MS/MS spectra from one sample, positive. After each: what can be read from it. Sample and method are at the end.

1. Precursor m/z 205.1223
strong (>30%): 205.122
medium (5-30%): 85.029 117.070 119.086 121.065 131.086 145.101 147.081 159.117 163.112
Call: The ion is C13H17O2+. RT 452 s.
Peaks: 85.029: C4H5O2+; 117.070: C9H9+ (loss of C4H8O2); 119.086: C9H11+ (loss of C4H6O2); 121.065: C8H9O+ (loss of C5H8O); 131.086: C10H11+ (loss of C3H6O2); 145.101: C11H13+ (loss of C2H4O2); 147.081: C10H11O+ (loss of C3H6O); 159.117: C12H15+ (loss of CH2O2); 163.112: C11H15O+ (loss of C2H2O); 205.122: C13H17O2+ (precursor)

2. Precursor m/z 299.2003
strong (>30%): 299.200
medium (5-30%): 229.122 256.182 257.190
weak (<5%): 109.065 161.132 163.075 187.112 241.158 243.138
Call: The ion is C20H27O2+. RT 500 s.
Peaks: 109.065: C7H9O+; 161.132: C12H17+; 163.075: C10H11O2+; 187.112: C13H15O+; 229.122: C15H17O2+ (loss of C5H10); 241.158: C17H21O+ (loss of C3H6O); 243.138: C16H19O2+ (loss of C4H8); 256.182: C18H24O+•; 257.190: C18H25O+ (loss of C2H2O); 299.200: C20H27O2+ (precursor)

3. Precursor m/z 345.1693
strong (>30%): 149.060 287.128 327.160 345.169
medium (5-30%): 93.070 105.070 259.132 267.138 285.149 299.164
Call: The ion is C20H25O5+. RT 465 s.
Peaks: 93.070: C7H9+; 105.070: C8H9+; 149.060: C9H9O2+; 259.132: C16H19O3+ (loss of C4H6O2); 267.138: C18H19O2+ (loss of C2H6O3); 285.149: C18H21O3+ (loss of C2H4O2); 287.128: C17H19O4+ (loss of C3H6O); 299.164: C19H23O3+ (loss of CH2O2); 327.160: C20H23O4+ (loss of H2O); 345.169: C20H25O5+ (precursor)

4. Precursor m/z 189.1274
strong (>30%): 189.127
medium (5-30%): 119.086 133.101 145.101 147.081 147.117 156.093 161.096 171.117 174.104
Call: The ion is C13H17O+. RT 505 s.
Peaks: 119.086: C9H11+ (loss of C4H6O); 133.101: C10H13+ (loss of C3H4O); 145.101: C11H13+ (loss of C2H4O); 147.081: C10H11O+ (loss of C3H6); 147.117: C11H15+ (loss of C2H2O); 156.093: C12H12+•; 161.096: C11H13O+ (loss of C2H4); 171.117: C13H15+ (loss of H2O); 174.104: C12H14O+•; 189.127: C13H17O+ (precursor)

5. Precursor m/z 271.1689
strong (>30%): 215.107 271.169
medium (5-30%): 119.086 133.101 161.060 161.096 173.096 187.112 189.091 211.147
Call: The ion is C18H23O2+. RT 493 s.
Peaks: 119.086: C9H11+; 133.101: C10H13+; 161.060: C10H9O2+; 161.096: C11H13O+; 173.096: C12H13O+ (loss of C6H10O); 187.112: C13H15O+ (loss of C5H8O); 189.091: C12H13O2+ (loss of C6H10); 215.107: C14H15O2+ (loss of C4H8); 271.169: C18H23O2+ (precursor)

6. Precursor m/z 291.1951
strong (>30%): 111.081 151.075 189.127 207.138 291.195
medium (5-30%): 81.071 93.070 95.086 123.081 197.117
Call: The ion is C18H27O3+. RT 509 s.
Peaks: 81.071: C6H9+; 93.070: C7H9+; 95.086: C7H11+; 111.081: C7H11O+; 123.081: C8H11O+; 151.075: C9H11O2+; 189.127: C13H17O+; 197.117: C11H17O3+ (loss of C7H10); 207.138: C13H19O2+ (loss of C5H8O); 291.195: C18H27O3+ (precursor)

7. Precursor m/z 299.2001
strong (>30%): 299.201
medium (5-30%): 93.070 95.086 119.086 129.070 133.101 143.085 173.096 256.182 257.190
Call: The ion is C20H27O2+. RT 524 s.
Peaks: 93.070: C7H9+; 95.086: C7H11+; 119.086: C9H11+; 129.070: C10H9+; 133.101: C10H13+; 143.085: C11H11+; 173.096: C12H13O+; 256.182: C18H24O+•; 257.190: C18H25O+ (loss of C2H2O); 299.201: C20H27O2+ (precursor)

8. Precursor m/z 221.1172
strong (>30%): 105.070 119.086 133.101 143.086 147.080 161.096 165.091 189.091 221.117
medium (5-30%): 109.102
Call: The ion is C13H17O3+. RT 464 s.
Peaks: 105.070: C8H9+; 109.102: C8H13+; 119.086: C9H11+; 133.101: C10H13+ (loss of C3H4O3); 143.086: C11H11+ (loss of C2H6O3); 147.080: C10H11O+ (loss of C3H6O2); 161.096: C11H13O+ (loss of C2H4O2); 165.091: C10H13O2+ (loss of C3H4O); 189.091: C12H13O2+ (loss of CH4O); 221.117: C13H17O3+ (precursor)

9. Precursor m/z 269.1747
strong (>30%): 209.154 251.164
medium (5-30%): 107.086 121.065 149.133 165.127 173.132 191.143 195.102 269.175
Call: C15H25O4+; most likely C15H24O4 as [M+H]+. No structure assigned. RT 490 s.
Peaks: 107.086: C8H11+; 121.065: C8H9O+; 149.133: C11H17+; 165.127: C11H17O+; 173.132: C13H17+ (loss of C2H8O4); 191.143: C13H19O+ (loss of C2H6O3); 195.102: C11H15O3+ (loss of C4H10O); 209.154: C13H21O2+ (loss of C2H4O2); 251.164: C15H23O3+ (loss of H2O); 269.175: C15H25O4+ (precursor)

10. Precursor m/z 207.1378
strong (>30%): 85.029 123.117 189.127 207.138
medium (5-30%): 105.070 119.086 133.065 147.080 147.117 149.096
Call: The ion is C13H19O2+. RT 443 s.
Peaks: 85.029: C4H5O2+; 105.070: C8H9+; 119.086: C9H11+ (loss of C4H8O2); 123.117: C9H15+ (loss of C4H4O2); 133.065: C9H9O+ (loss of C4H10O); 147.080: C10H11O+ (loss of C3H8O); 147.117: C11H15+ (loss of C2H4O2); 149.096: C10H13O+ (loss of C3H6O); 189.127: C13H17O+ (loss of H2O); 207.138: C13H19O2+ (precursor)

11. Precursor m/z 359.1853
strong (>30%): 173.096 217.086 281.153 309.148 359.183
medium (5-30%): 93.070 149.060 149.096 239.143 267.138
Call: Not annotated. RT 524 s.

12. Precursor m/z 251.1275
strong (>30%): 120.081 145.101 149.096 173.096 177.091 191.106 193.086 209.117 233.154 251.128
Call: Level 4: C14H18O4 | [M+H]+. RT 462 s.
Peaks: 145.101: C11H13+; 149.096: C10H13O+; 173.096: C12H13O+ (loss of C2H6O3); 177.091: C11H13O2+ (loss of C3H6O2); 191.106: C12H15O2+ (loss of C2H4O2); 193.086: C11H13O3+ (loss of C3H6O); 209.117: C12H17O3+ (loss of C2H2O); 251.128: C14H19O4+ (precursor)

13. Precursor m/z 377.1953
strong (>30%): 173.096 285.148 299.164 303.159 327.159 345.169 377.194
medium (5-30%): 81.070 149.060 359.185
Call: No confident match or formula. RT 495 s.

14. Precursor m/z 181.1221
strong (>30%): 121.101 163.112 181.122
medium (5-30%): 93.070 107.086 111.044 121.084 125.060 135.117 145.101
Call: The ion is C11H17O2+. Class: Benzofurans. RT 481 s.
Peaks: 93.070: C7H9+ (loss of C4H8O2); 107.086: C8H11+ (loss of C3H6O2); 111.044: C6H7O2+ (loss of C5H10); 121.101: C9H13+ (loss of C2H4O2); 125.060: C7H9O2+ (loss of C4H8); 135.117: C10H15+ (loss of CH2O2); 145.101: C11H13+ (loss of 2 H2O); 163.112: C11H15O+ (loss of H2O); 181.122: C11H17O2+ (precursor)

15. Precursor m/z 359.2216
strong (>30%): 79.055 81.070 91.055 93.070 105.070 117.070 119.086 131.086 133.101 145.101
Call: C22H31O4+; most likely C22H30O4 as [M+H]+. No structure assigned. RT 483 s.
Peaks: 79.055: C6H7+; 81.070: C6H9+; 91.055: C7H7+; 93.070: C7H9+; 105.070: C8H9+; 117.070: C9H9+; 119.086: C9H11+; 131.086: C10H11+; 133.101: C10H13+; 145.101: C11H13+
Ranked candidates for C22H30O4 [M+H]+: Canrenoic acid, CC12CCC(=O)C=C1C=CC1C2CCC2(C)C1CCC2(O)CCC(=O)O 0.24; 13-epi-13-J4-NeuroP, CCC1C(=O)C=CC1C=CC(O)CC=CCC=CCC=CCCC(=O)O 0.04; not listed 0.72

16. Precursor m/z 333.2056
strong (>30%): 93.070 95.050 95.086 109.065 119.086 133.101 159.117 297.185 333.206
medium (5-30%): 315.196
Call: C20H29O4+; most likely C20H28O4 as [M+H]+. No structure assigned. RT 460 s.
Peaks: 93.070: C7H9+; 95.050: C6H7O+; 95.086: C7H11+; 109.065: C7H9O+; 119.086: C9H11+; 133.101: C10H13+; 159.117: C12H15+; 297.185: C20H25O2+ (loss of 2 H2O); 315.196: C20H27O3+ (loss of H2O); 333.206: C20H29O4+ (precursor)

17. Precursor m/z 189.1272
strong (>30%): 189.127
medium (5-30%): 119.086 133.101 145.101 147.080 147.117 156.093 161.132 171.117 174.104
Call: The ion is C13H17O+. RT 437 s.
Peaks: 119.086: C9H11+ (loss of C4H6O); 133.101: C10H13+ (loss of C3H4O); 145.101: C11H13+ (loss of C2H4O); 147.080: C10H11O+ (loss of C3H6); 147.117: C11H15+ (loss of C2H2O); 156.093: C12H12+•; 161.132: C12H17+ (loss of CO); 171.117: C13H15+ (loss of H2O); 174.104: C12H14O+•; 189.127: C13H17O+ (precursor)

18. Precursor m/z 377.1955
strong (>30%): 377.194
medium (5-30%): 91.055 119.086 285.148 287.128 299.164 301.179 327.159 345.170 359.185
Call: No confident match or formula. RT 481 s.

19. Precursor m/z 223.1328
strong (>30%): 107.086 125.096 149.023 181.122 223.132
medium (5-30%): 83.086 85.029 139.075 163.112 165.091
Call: The ion is C13H19O3+. RT 470 s.
Peaks: 83.086: C6H11+; 85.029: C4H5O2+; 107.086: C8H11+; 125.096: C8H13O+ (loss of C5H6O2); 139.075: C8H11O2+ (loss of C5H8O); 163.112: C11H15O+ (loss of C2H4O2); 165.091: C10H13O2+ (loss of C3H6O); 181.122: C11H17O2+ (loss of C2H2O); 223.132: C13H19O3+ (precursor)

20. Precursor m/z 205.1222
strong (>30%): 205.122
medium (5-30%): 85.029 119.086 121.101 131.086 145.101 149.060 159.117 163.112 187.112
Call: The ion is C13H17O2+. RT 491 s.
Peaks: 85.029: C4H5O2+; 119.086: C9H11+ (loss of C4H6O2); 121.101: C9H13+ (loss of C4H4O2); 131.086: C10H11+ (loss of C3H6O2); 145.101: C11H13+ (loss of C2H4O2); 149.060: C9H9O2+ (loss of C4H8); 159.117: C12H15+ (loss of CH2O2); 163.112: C11H15O+ (loss of C2H2O); 187.112: C13H15O+ (loss of H2O); 205.122: C13H17O2+ (precursor)

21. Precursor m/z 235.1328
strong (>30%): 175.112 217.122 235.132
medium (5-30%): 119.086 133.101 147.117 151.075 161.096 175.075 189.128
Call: The ion is C14H19O3+. RT 442 s.
Peaks: 119.086: C9H11+; 133.101: C10H13+; 147.117: C11H15+ (loss of C3H4O3); 151.075: C9H11O2+ (loss of C5H8O); 161.096: C11H13O+ (loss of C3H6O2); 175.075: C11H11O2+ (loss of C3H8O); 175.112: C12H15O+ (loss of C2H4O2); 189.128: C13H17O+ (loss of CH2O2); 217.122: C14H17O2+ (loss of H2O); 235.132: C14H19O3+ (precursor)

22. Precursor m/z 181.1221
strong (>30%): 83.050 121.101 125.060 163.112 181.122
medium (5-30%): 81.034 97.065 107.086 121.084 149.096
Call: The ion is C11H17O2+. RT 435 s.
Peaks: 81.034: C5H5O+; 83.050: C5H7O+ (loss of C6H10O); 97.065: C6H9O+ (loss of C5H8O); 107.086: C8H11+ (loss of C3H6O2); 121.101: C9H13+ (loss of C2H4O2); 125.060: C7H9O2+ (loss of C4H8); 149.096: C10H13O+ (loss of CH4O); 163.112: C11H15O+ (loss of H2O); 181.122: C11H17O2+ (precursor)

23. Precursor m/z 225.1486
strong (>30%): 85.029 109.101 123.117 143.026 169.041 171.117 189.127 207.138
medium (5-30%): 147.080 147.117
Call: The ion is C13H21O3+. RT 445 s.
Peaks: 85.029: C4H5O2+; 109.101: C8H13+; 123.117: C9H15+; 147.080: C10H11O+ (loss of C3H10O2); 147.117: C11H15+ (loss of C2H6O3); 171.117: C13H15+ (loss of 3 H2O); 189.127: C13H17O+ (loss of 2 H2O); 207.138: C13H19O2+ (loss of H2O)

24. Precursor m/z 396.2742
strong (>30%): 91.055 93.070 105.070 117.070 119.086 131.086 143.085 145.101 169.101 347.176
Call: C22H38NO5+; most likely C22H34O5 as [M+NH4]+. No structure assigned. RT 505 s.
Peaks: 91.055: C7H7+; 93.070: C7H9+; 105.070: C8H9+; 117.070: C9H9+; 119.086: C9H11+; 131.086: C10H11+; 143.085: C11H11+; 145.101: C11H13+; 169.101: C13H13+

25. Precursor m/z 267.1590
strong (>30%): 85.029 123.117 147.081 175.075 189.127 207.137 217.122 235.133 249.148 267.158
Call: The ion is best explained as C15H23O4+. RT 478 s.
Peaks: 85.029: C4H5O2+; 123.117: C9H15+; 147.081: C10H11O+; 189.127: C13H17O+ (loss of C2H6O3); 207.137: C13H19O2+ (loss of C2H4O2); 217.122: C14H17O2+ (loss of CH6O2); 235.133: C14H19O3+ (loss of CH4O); 249.148: C15H21O3+ (loss of H2O); 267.158: C15H23O4+ (precursor)

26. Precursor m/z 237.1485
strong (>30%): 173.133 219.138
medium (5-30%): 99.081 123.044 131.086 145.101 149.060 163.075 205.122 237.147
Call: C14H21O3+; most likely C14H20O3 as [M+H]+. No structure assigned. RT 464 s.
Peaks: 99.081: C6H11O+; 123.044: C7H7O2+; 131.086: C10H11+; 145.101: C11H13+ (loss of C3H8O3); 149.060: C9H9O2+ (loss of C5H12O); 163.075: C10H11O2+ (loss of C4H10O); 173.133: C13H17+ (loss of CH2O2 + H2O); 205.122: C13H17O2+ (loss of CH4O); 219.138: C14H19O2+ (loss of H2O); 237.147: C14H21O3+ (precursor)

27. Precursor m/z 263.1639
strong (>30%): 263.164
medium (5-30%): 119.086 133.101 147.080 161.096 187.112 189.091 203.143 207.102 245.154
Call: The ion is C16H23O3+. RT 495 s.
Peaks: 119.086: C9H11+; 133.101: C10H13+; 147.080: C10H11O+; 161.096: C11H13O+; 187.112: C13H15O+ (loss of C3H8O2); 189.091: C12H13O2+ (loss of C4H10O); 203.143: C14H19O+ (loss of C2H4O2); 207.102: C12H15O3+ (loss of C4H8); 245.154: C16H21O2+ (loss of H2O); 263.164: C16H23O3+ (precursor)

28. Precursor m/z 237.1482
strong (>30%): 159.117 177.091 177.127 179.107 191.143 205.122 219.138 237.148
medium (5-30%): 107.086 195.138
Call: Level 4: C14H21O3+. RT 491 s.
Peaks: 107.086: C8H11+; 159.117: C12H15+ (loss of C2H6O3); 177.091: C11H13O2+ (loss of C3H8O); 177.127: C12H17O+ (loss of C2H4O2); 179.107: C11H15O2+ (loss of C3H6O); 191.143: C13H19O+ (loss of CH2O2); 195.138: C12H19O2+ (loss of C2H2O); 205.122: C13H17O2+ (loss of CH4O); 219.138: C14H19O2+ (loss of H2O); 237.148: C14H21O3+ (precursor)

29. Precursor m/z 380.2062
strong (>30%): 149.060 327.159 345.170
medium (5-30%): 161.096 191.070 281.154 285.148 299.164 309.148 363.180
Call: C20H30NO6+; most likely C20H26O6 as [M+NH4]+. No structure assigned. RT 460 s.
Peaks: 149.060: C9H9O2+; 161.096: C11H13O+; 191.070: C11H11O3+; 281.154: C19H21O2+ (loss of CH9NO4); 285.148: C18H21O3+ (loss of C2H9NO3); 299.164: C19H23O3+ (loss of CH7NO3); 309.148: C20H21O3+ (loss of H9NO3); 327.159: C20H23O4+ (loss of 2 H2O + NH3); 345.170: C20H25O5+ (loss of H2O + NH3); 363.180: C20H27O6+ (loss of NH3)

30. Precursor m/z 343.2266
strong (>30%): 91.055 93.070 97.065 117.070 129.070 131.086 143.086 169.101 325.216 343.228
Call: The ion is C22H31O3+. RT 501 s.
Peaks: 91.055: C7H7+; 93.070: C7H9+; 97.065: C6H9O+; 117.070: C9H9+; 129.070: C10H9+; 131.086: C10H11+; 143.086: C11H11+; 169.101: C13H13+; 325.216: C22H29O2+ (loss of H2O); 343.228: C22H31O3+ (precursor)

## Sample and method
Study organism: Lingulodinium
Instrument: Q Exactive
Sample: material: seawater dissolved organic matter (PPL extracted); method: positive mode; setting: coastal pier, red tide bloom
Data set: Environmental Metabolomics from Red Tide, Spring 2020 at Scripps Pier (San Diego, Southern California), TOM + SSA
Tags: DOM, TOM, Environmental Metabolomics, Sea Spray Aerosols, Red Tide, Dinoflagelate
Repository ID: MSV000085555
